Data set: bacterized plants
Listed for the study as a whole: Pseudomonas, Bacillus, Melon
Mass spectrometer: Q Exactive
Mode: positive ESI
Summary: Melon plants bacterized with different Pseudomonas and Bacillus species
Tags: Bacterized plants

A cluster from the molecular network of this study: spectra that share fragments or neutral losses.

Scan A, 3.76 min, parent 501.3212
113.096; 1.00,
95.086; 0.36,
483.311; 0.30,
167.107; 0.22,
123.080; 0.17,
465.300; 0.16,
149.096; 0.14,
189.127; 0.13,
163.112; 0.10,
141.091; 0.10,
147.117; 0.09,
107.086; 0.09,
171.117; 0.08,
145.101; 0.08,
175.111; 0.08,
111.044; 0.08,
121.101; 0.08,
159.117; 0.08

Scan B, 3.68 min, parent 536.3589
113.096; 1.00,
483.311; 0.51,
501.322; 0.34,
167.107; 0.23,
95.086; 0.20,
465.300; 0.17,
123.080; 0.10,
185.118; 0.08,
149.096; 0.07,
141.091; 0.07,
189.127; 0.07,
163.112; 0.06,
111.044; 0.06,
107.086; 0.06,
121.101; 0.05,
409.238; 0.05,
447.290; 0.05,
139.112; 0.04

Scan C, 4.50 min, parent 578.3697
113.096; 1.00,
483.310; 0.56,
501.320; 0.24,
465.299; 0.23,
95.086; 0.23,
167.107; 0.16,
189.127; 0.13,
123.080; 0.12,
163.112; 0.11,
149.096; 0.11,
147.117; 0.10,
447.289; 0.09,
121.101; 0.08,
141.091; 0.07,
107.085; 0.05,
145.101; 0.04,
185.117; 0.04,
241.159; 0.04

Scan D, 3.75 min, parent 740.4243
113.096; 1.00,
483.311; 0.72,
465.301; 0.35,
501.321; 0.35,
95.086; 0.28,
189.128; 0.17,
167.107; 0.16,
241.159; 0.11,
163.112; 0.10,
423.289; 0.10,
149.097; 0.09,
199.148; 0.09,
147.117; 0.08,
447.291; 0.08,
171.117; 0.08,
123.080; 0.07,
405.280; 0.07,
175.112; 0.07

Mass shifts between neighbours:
D - C: 162.055 (+C6H10O5)
C - B: 42.011 (+C2H2O)
C - A: 77.049 (+C2H7NO2)

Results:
C: Main product ions: 501.320 C30H45O6+, 483.310 C30H43O5+, 465.299 C30H41O4+, 167.107 C10H15O2+, 113.096 C7H13O+, 95.086 C7H11+. Tentative: Dihydrocucurbitacin b (C32H48O8, [M+NH4]+), CC(=O)OC(C)(C)CCC(=O)C(C)(O)C1C(O)CC2(C)C3CC=C4C(CC(O)C(=O)C4(C)C)C3(C)C(=O)CC12C, or a close isomer.
D: Likely formula C38H58O13 ([M+NH4]+, ion C38H62NO13+).
B: Ion formula C30H50NO7+; adduct and structure open.
A: Ion formula C30H45O6+; adduct and structure open.
